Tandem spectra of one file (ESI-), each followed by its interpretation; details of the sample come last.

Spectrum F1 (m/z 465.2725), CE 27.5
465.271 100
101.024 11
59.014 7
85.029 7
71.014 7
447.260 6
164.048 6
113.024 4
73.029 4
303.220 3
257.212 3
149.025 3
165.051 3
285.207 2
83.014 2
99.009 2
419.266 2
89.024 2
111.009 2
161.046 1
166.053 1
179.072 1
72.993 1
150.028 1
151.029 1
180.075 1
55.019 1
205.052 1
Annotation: The ion is C22H41O10-.
Peaks:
m/z 55.019 C3H3O-
m/z 59.014 C2H3O2-
m/z 71.014 C3H3O2-
m/z 72.993 C2HO3-
m/z 73.029 C3H5O2-
m/z 83.014 C4H3O2-
m/z 85.029 C4H5O2-
m/z 89.024 C3H5O3-
m/z 99.009 C4H3O3-
m/z 101.024 C4H5O3-
m/z 111.009 C5H3O3-
m/z 113.024 C5H5O3-
m/z 149.025 C8H5O3-
m/z 161.046 C6H9O5-
m/z 164.048 C9H8O3-•
m/z 179.072 C10H11O3-
m/z 257.212 C15H29O3-
m/z 285.207 C16H29O4-
m/z 419.266 C21H39O8- (CH2O2 lost)
m/z 447.260 C22H39O9- (H2O lost)
m/z 465.271 C22H41O10- precursor

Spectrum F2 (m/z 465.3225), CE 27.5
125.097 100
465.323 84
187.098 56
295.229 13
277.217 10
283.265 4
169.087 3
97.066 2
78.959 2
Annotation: Ion formula probably C27H45O6-.
Peaks:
m/z 125.097 C8H13O-
m/z 187.098 C9H15O4-
m/z 277.217 C18H29O2-
m/z 295.229 C18H31O3-
m/z 465.323 C27H45O6- precursor

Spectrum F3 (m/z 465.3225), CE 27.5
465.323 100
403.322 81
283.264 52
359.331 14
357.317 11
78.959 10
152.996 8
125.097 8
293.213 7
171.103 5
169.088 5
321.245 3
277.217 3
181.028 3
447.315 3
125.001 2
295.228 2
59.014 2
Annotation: C27H45O6-; most likely C27H46O6 as [M-H]-. No structure assigned.
Candidates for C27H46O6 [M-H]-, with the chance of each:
CC(CCCC(O)(C(=O)O)C(O)(O)O)C1CCC2C3CCC4CCCCC4(C)C3CCC12C 17%
CCC=CCCCCCCCOC(=O)CCCCCCCCCCCC1COC(=O)C(=O)O1 3%
not listed 80%
Peaks:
m/z 125.097 C8H13O-
m/z 169.088 C9H13O3-
m/z 171.103 C9H15O3-
m/z 283.264 C18H35O2-
m/z 293.213 C18H29O3-
m/z 321.245 C20H33O3-
m/z 357.317 C25H41O-
m/z 359.331 C25H43O-
m/z 403.322 C26H43O3- (CH2O3 lost)
m/z 465.323 C27H45O6- precursor

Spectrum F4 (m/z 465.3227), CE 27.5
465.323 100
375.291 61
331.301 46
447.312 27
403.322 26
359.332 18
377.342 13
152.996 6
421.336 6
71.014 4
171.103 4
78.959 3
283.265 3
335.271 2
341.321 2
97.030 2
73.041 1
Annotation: C27H45O6-; most likely C27H46O6 as [M-H]-. No structure assigned.
Peaks:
m/z 71.014 C3H3O2-
m/z 171.103 C9H15O3-
m/z 283.265 C18H35O2-
m/z 331.301 C23H39O-
m/z 359.332 C25H43O-
m/z 375.291 C24H39O3- (C3H6O3 lost)
m/z 377.342 C25H45O2- (C2O4 lost)
m/z 403.322 C26H43O3- (CH2O3 lost)
m/z 447.312 C27H43O5- (H2O lost)
m/z 465.323 C27H45O6- precursor

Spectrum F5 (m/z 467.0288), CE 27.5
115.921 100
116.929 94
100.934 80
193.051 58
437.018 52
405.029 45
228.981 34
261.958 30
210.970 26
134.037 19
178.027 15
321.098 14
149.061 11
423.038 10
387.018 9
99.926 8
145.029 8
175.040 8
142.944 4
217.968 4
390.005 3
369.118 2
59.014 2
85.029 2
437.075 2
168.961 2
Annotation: Not annotated.

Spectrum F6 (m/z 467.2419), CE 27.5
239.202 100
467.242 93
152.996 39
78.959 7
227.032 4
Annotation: Fragments are those of a lysophosphatidylglycerol. Mass fits LPG 15:1, C21H41O9P, as [M-H]-. Double-bond position and branching are not determined.
Peaks:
m/z 78.959 O3P-
m/z 152.996 C3H6O5P-
m/z 239.202 C15H27O2-
m/z 467.242 C21H40O9P- precursor

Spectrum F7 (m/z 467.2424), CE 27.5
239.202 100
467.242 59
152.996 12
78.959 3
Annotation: [M-H]- of LPG 15:1, C21H41O9P (rule-based lipid annotation).
Peaks:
m/z 152.996 C3H6O5P-
m/z 239.202 C15H27O2-
m/z 467.242 C21H40O9P- precursor

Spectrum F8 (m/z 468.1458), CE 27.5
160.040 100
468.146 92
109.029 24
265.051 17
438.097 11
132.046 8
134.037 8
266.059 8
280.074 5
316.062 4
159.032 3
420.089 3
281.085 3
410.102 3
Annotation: C28H22NO6-; most likely C28H23NO6 as [M-H]-. No structure assigned.
Peaks:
m/z 109.029 C6H5O2-
m/z 132.046 C8H6NO-
m/z 160.040 C9H6NO2-
m/z 265.051 C16H9O4-
m/z 438.097 C26H16NO6- (C2H6 lost)
m/z 468.146 C28H22NO6- precursor

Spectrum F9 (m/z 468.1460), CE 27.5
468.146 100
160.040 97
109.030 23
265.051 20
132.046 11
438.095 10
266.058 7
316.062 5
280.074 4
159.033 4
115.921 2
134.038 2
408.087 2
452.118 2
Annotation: C28H22NO6-; most likely C28H23NO6 as [M-H]-. No structure assigned.
Peaks:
m/z 109.030 C6H5O2-
m/z 132.046 C8H6NO-
m/z 160.040 C9H6NO2-
m/z 265.051 C16H9O4-
m/z 316.062 C19H10NO4-
m/z 468.146 C28H22NO6- precursor

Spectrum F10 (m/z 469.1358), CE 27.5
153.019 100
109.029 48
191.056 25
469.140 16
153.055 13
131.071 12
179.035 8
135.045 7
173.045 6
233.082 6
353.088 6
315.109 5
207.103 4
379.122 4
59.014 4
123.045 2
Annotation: The ion is C21H25O12-.
Peaks:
m/z 109.029 C6H5O2-
m/z 131.071 C6H11O3-
m/z 135.045 C8H7O2-
m/z 153.019 C7H5O4-
m/z 153.055 C8H9O3-
m/z 173.045 C7H9O5-
m/z 179.035 C9H7O4-
m/z 191.056 C7H11O6-
m/z 207.103 C12H15O3-
m/z 233.082 C13H13O4-
m/z 315.109 C14H19O8-
m/z 353.088 C16H17O9-
m/z 469.140 C21H25O12- precursor

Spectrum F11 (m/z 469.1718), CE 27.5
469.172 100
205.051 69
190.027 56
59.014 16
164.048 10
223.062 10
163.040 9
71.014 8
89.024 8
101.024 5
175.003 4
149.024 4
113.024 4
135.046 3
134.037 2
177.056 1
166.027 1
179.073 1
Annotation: C22H29O11-; most likely C22H30O11 as [M-H]-. No structure assigned.
Peaks:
m/z 59.014 C2H3O2-
m/z 71.014 C3H3O2-
m/z 89.024 C3H5O3-
m/z 101.024 C4H5O3-
m/z 113.024 C5H5O3-
m/z 135.046 C8H7O2-
m/z 149.024 C8H5O3-
m/z 163.040 C9H7O3-
m/z 164.048 C9H8O3-•
m/z 190.027 C10H6O4-•
m/z 205.051 C11H9O4-
m/z 223.062 C11H11O5-
m/z 469.172 C22H29O11- precursor

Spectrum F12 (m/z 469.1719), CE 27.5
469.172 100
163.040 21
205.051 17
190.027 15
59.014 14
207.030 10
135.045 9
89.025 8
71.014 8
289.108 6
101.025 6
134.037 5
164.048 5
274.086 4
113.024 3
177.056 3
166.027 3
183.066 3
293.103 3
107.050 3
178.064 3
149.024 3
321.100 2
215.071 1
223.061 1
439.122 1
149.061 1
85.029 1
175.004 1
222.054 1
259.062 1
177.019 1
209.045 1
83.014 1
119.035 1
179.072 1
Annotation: C22H29O11-; most likely C22H30O11 as [M-H]-. No structure assigned.
Peaks:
m/z 59.014 C2H3O2-
m/z 71.014 C3H3O2-
m/z 85.029 C4H5O2-
m/z 89.025 C3H5O3-
m/z 101.025 C4H5O3-
m/z 107.050 C7H7O-
m/z 113.024 C5H5O3-
m/z 134.037 C8H6O2-•
m/z 135.045 C8H7O2-
m/z 149.024 C8H5O3-
m/z 149.061 C9H9O2-
m/z 163.040 C9H7O3-
m/z 164.048 C9H8O3-•
m/z 166.027 C8H6O4-•
m/z 177.019 C9H5O4-
m/z 177.056 C10H9O3-
m/z 178.064 C10H10O3-•
m/z 183.066 C9H11O4-
m/z 190.027 C10H6O4-•
m/z 205.051 C11H9O4-
m/z 207.030 C10H7O5-
m/z 209.045 C10H9O5-
m/z 215.071 C13H11O3-
m/z 223.061 C11H11O5-
m/z 259.062 C14H11O5-
m/z 274.086 C15H14O5-•
m/z 289.108 C16H17O5-
m/z 293.103 C15H17O6-
m/z 469.172 C22H29O11- precursor

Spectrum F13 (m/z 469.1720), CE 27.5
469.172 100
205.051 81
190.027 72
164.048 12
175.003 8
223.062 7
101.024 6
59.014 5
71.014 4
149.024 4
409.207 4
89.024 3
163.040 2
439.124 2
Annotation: C22H29O11-; most likely C22H30O11 as [M-H]-. No structure assigned.
Peaks:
m/z 59.014 C2H3O2-
m/z 71.014 C3H3O2-
m/z 101.024 C4H5O3-
m/z 149.024 C8H5O3-
m/z 164.048 C9H8O3-•
m/z 190.027 C10H6O4-•
m/z 205.051 C11H9O4-
m/z 223.062 C11H11O5-
m/z 469.172 C22H29O11- precursor

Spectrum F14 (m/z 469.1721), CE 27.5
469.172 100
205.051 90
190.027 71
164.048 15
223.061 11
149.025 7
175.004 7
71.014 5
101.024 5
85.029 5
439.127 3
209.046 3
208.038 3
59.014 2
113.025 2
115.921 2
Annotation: C22H29O11-; most likely C22H30O11 as [M-H]-. No structure assigned.
Peaks:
m/z 71.014 C3H3O2-
m/z 85.029 C4H5O2-
m/z 101.024 C4H5O3-
m/z 149.025 C8H5O3-
m/z 164.048 C9H8O3-•
m/z 190.027 C10H6O4-•
m/z 205.051 C11H9O4-
m/z 223.061 C11H11O5-
m/z 469.172 C22H29O11- precursor

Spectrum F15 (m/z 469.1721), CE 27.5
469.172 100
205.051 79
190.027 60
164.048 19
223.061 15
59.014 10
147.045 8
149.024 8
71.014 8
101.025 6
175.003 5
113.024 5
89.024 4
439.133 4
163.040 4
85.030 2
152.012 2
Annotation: C22H29O11-; most likely C22H30O11 as [M-H]-. No structure assigned.
Peaks:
m/z 59.014 C2H3O2-
m/z 71.014 C3H3O2-
m/z 89.024 C3H5O3-
m/z 101.025 C4H5O3-
m/z 113.024 C5H5O3-
m/z 147.045 C9H7O2-
m/z 149.024 C8H5O3-
m/z 163.040 C9H7O3-
m/z 164.048 C9H8O3-•
m/z 190.027 C10H6O4-•
m/z 205.051 C11H9O4-
m/z 223.061 C11H11O5-
m/z 469.172 C22H29O11- precursor

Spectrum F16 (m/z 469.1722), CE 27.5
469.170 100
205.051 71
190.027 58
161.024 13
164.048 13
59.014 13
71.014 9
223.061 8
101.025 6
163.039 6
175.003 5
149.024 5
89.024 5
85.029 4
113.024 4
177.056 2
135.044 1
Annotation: C22H29O11-; most likely C22H30O11 as [M-H]-. No structure assigned.
Peaks:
m/z 59.014 C2H3O2-
m/z 71.014 C3H3O2-
m/z 85.029 C4H5O2-
m/z 89.024 C3H5O3-
m/z 101.025 C4H5O3-
m/z 113.024 C5H5O3-
m/z 149.024 C8H5O3-
m/z 161.024 C9H5O3-
m/z 164.048 C9H8O3-•
m/z 190.027 C10H6O4-•
m/z 205.051 C11H9O4-
m/z 223.061 C11H11O5-
m/z 469.170 C22H29O11- precursor

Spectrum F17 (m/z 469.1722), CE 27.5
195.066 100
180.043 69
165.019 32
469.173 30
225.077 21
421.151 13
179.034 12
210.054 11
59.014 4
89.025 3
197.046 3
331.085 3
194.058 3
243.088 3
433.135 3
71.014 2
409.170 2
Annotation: C22H29O11-; most likely C22H30O11 as [M-H]-. No structure assigned.
Candidates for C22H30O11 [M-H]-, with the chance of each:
COc1cc(C(O)C(CO)Oc2c(OC)cc(C(O)C(O)CO)cc2OC)cc(OC)c1O (in silico) 19%
not listed 81%
Peaks:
m/z 165.019 C8H5O4-
m/z 179.034 C9H7O4-
m/z 180.043 C9H8O4-•
m/z 195.066 C10H11O4-
m/z 210.054 C10H10O5-•
m/z 225.077 C11H13O5-
m/z 421.151 C21H25O9- (CH4O2 lost)
m/z 469.173 C22H29O11- precursor

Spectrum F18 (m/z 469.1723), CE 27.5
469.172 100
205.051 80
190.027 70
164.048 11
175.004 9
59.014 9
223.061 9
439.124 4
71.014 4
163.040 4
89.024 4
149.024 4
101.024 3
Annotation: C22H29O11-; most likely C22H30O11 as [M-H]-. No structure assigned.
Peaks:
m/z 59.014 C2H3O2-
m/z 71.014 C3H3O2-
m/z 89.024 C3H5O3-
m/z 149.024 C8H5O3-
m/z 163.040 C9H7O3-
m/z 164.048 C9H8O3-•
m/z 190.027 C10H6O4-•
m/z 205.051 C11H9O4-
m/z 223.061 C11H11O5-
m/z 439.124 C20H23O11- (C2H6 lost)
m/z 469.172 C22H29O11- precursor

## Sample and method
Species named by the depositors: Coptis chinensis
Mass spectrometer: Q Exactive
Study: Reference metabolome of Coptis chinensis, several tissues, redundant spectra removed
